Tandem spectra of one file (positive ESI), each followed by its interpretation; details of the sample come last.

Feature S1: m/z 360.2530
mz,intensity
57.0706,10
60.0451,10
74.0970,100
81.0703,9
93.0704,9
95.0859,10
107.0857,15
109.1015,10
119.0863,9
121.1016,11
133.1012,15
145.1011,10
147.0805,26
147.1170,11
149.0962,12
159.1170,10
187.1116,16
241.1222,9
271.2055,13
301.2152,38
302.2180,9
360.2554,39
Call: Ion formula C22H34NO3+; adduct and structure open. Class: Prenol lipids. Confidence 1.00. RT 247 s.
Annotated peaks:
57.0706 = C4H9+
60.0451 = C2H6NO+
74.0970 = C4H12N+
81.0703 = C6H9+
93.0704 = C7H9+
95.0859 = C7H11+
107.0857 = C8H11+
109.1015 = C8H13+
119.0863 = C9H11+
149.0962 = C10H13O+
187.1116 = C13H15O+
271.2055 = C19H27O+ (C3H7NO2 lost)
360.2554 = precursor

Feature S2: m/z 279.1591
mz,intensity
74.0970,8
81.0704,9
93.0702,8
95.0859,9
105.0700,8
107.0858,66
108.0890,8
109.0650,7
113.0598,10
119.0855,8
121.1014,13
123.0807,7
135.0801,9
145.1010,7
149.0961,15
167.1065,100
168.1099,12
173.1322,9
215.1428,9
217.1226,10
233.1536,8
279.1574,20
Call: Likely formula C16H22O4 ([M+H]+, ion C16H23O4+). Confidence 0.85. RT 241 s.
Annotated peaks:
81.0704 = C6H9+
93.0702 = C7H9+
95.0859 = C7H11+
105.0700 = C8H9+
107.0858 = C8H11+
109.0650 = C7H9O+
113.0598 = C6H9O2+
119.0855 = C9H11+
123.0807 = C8H11O+
135.0801 = C9H11O+
149.0961 = C10H13O+
167.1065 = C10H15O2+
215.1428 = C15H19O+ (CH2O2 + H2O lost)
217.1226 = C14H17O2+ (C2H6O2 lost)
233.1536 = C15H21O2+ (CH2O2 lost)
279.1574 = precursor

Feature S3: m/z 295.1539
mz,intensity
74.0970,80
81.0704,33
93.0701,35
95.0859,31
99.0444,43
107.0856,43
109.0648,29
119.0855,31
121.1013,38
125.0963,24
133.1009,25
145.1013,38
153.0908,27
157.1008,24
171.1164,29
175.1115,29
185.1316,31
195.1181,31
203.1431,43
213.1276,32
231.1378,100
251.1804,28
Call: Likely formula C16H22O5 ([M+H]+, ion C16H23O5+). Confidence 0.94. RT 238 s.
Annotated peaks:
81.0704 = C6H9+
93.0701 = C7H9+
95.0859 = C7H11+
99.0444 = C5H7O2+
107.0856 = C8H11+
109.0648 = C7H9O+
119.0855 = C9H11+
125.0963 = C8H13O+
153.0908 = C9H13O2+
175.1115 = C12H15O+
195.1181 = C15H15+
203.1431 = C14H19O+ (C2H4O4 lost)
213.1276 = C15H17O+ (CH6O4 lost)
231.1378 = C15H19O2+ (CH2O2 + H2O lost)

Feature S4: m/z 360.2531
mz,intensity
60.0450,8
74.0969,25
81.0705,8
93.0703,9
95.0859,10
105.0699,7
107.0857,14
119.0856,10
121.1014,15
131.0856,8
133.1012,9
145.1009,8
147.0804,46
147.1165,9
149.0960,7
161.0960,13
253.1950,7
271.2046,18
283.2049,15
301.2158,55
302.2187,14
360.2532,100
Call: Ion formula C22H34NO3+; adduct and structure open. Class: Prenol lipids. Confidence 1.00. RT 241 s.
Annotated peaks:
60.0450 = C2H6NO+
74.0969 = C4H12N+
81.0705 = C6H9+
93.0703 = C7H9+
95.0859 = C7H11+
105.0699 = C8H9+
107.0857 = C8H11+
119.0856 = C9H11+
149.0960 = C10H13O+
161.0960 = C11H13O+
253.1950 = C19H25+
301.2158 = C20H29O2+ (C2H5NO lost)
360.2532 = precursor

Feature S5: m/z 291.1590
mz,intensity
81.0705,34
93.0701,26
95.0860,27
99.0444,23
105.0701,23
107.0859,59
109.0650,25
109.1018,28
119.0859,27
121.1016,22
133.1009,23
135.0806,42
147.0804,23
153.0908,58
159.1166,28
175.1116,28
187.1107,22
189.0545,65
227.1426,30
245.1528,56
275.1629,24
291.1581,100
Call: Ion formula C17H23O4+; adduct and structure open. Confidence 1.00. RT 246 s.
Annotated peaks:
81.0705 = C6H9+
93.0701 = C7H9+
95.0860 = C7H11+
99.0444 = C5H7O2+
105.0701 = C8H9+
107.0859 = C8H11+
109.0650 = C7H9O+
109.1018 = C8H13+
119.0859 = C9H11+
135.0806 = C9H11O+
153.0908 = C9H13O2+
175.1116 = C12H15O+
189.0545 = C11H9O3+
227.1426 = C16H19O+ (CH2O2 + H2O lost)
291.1581 = precursor

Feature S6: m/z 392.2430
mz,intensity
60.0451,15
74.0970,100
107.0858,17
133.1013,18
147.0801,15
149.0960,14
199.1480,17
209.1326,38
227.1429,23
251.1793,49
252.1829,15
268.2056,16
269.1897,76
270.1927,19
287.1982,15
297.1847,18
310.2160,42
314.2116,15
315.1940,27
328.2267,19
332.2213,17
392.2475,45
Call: Ion formula C22H34NO5+; adduct and structure open. Confidence 0.99. RT 241 s.
Annotated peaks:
60.0451 = C2H6NO+
74.0970 = C4H12N+
107.0858 = C8H11+
149.0960 = C10H13O+
199.1480 = C15H19+
209.1326 = C16H17+
227.1429 = C16H19O+
251.1793 = C19H23+
268.2056 = C19H26N+
269.1897 = C19H25O+
297.1847 = C20H25O2+ (C2H9NO3 lost)
314.2116 = C20H28NO2+ (C2H6O3 lost)
328.2267 = C21H30NO2+ (CH2O2 + H2O lost)
392.2475 = precursor

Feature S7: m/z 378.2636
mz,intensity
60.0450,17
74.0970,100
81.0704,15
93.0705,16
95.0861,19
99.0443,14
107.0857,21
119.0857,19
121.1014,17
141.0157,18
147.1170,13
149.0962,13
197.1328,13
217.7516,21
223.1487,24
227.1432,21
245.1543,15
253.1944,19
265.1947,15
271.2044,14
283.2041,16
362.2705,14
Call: Ion formula C22H36NO4+; adduct and structure open. Confidence 0.94. RT 239 s.
Annotated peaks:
60.0450 = C2H6NO+
74.0970 = C4H12N+
81.0704 = C6H9+
93.0705 = C7H9+
95.0861 = C7H11+
99.0443 = C5H7O2+
107.0857 = C8H11+
119.0857 = C9H11+
149.0962 = C10H13O+
197.1328 = C15H17+
245.1543 = C16H21O2+
265.1947 = C20H25+

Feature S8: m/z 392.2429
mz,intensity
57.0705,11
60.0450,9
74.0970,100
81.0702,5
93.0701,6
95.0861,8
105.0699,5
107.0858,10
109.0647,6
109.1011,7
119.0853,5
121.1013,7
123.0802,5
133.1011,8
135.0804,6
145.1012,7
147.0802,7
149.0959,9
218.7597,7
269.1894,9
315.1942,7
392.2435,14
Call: Ion formula C22H34NO5+; adduct and structure open. Confidence 0.99. RT 247 s.
Annotated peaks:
57.0705 = C4H9+
60.0450 = C2H6NO+
74.0970 = C4H12N+
81.0702 = C6H9+
93.0701 = C7H9+
95.0861 = C7H11+
105.0699 = C8H9+
107.0858 = C8H11+
109.0647 = C7H9O+
109.1011 = C8H13+
119.0853 = C9H11+
123.0802 = C8H11O+
135.0804 = C9H11O+
149.0959 = C10H13O+
392.2435 = precursor

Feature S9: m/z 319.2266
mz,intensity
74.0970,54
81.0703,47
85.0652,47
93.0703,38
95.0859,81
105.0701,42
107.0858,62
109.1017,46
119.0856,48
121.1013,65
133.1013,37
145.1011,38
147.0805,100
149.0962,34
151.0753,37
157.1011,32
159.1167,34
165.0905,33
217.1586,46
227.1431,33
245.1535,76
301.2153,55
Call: Ion formula C20H31O3+; adduct and structure open. Confidence 1.00. RT 243 s.
Annotated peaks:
81.0703 = C6H9+
85.0652 = C5H9O+
93.0703 = C7H9+
95.0859 = C7H11+
105.0701 = C8H9+
107.0858 = C8H11+
109.1017 = C8H13+
119.0856 = C9H11+
149.0962 = C10H13O+
151.0753 = C9H11O2+
165.0905 = C10H13O2+
217.1586 = C15H21O+
245.1535 = C16H21O2+ (C4H10O lost)

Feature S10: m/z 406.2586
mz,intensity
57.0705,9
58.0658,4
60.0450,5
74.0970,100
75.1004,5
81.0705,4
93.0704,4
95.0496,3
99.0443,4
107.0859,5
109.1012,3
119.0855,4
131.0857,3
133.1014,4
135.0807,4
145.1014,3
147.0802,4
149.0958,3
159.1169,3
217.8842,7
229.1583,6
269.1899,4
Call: Ion formula C23H36NO5+; adduct and structure open. Confidence 0.93. RT 248 s.
Annotated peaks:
57.0705 = C4H9+
58.0658 = C3H8N+
60.0450 = C2H6NO+
74.0970 = C4H12N+
107.0859 = C8H11+
229.1583 = C16H21O+

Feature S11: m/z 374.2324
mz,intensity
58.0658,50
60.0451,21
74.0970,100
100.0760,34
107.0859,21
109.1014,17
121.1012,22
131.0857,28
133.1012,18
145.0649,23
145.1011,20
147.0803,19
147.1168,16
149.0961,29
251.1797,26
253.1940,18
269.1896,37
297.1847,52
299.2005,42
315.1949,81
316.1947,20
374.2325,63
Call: Ion formula C22H32NO4+; adduct and structure open. Confidence 0.92. RT 244 s.
Annotated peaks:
58.0658 = C3H8N+
60.0451 = C2H6NO+
74.0970 = C4H12N+
100.0760 = C5H10NO+
107.0859 = C8H11+
109.1014 = C8H13+
145.0649 = C10H9O+
149.0961 = C10H13O+
251.1797 = C19H23+
269.1896 = C19H25O+
297.1847 = C20H25O2+ (C2H7NO2 lost)
299.2005 = C20H27O2+ (C2H5NO2 lost)
374.2325 = precursor

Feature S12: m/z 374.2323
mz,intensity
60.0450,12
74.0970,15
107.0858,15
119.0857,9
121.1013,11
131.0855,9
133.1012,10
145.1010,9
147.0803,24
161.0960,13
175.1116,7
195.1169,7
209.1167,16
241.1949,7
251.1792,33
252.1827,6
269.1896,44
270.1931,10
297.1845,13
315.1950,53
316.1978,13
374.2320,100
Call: Ion formula C22H32NO4+; adduct and structure open. Confidence 0.92. RT 238 s.
Annotated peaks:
60.0450 = C2H6NO+
74.0970 = C4H12N+
107.0858 = C8H11+
119.0857 = C9H11+
161.0960 = C11H13O+
175.1116 = C12H15O+
195.1169 = C15H15+
209.1167 = C12H17O3+
241.1949 = C18H25+
251.1792 = C19H23+
269.1896 = C19H25O+
297.1845 = C20H25O2+ (C2H7NO2 lost)
315.1950 = C20H27O3+ (C2H5NO lost)
374.2320 = precursor

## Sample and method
Source given for the study: environmental samples
Mass spectrometer: Q Exactive HF
Preparation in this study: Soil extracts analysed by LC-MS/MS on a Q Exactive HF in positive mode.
Material: forest soil
Method: positive mode LC-MS/MS, Q Exactive HF
Setting: forest
Title: Tuebingen Forest Soil Meta-Metabolome
Repository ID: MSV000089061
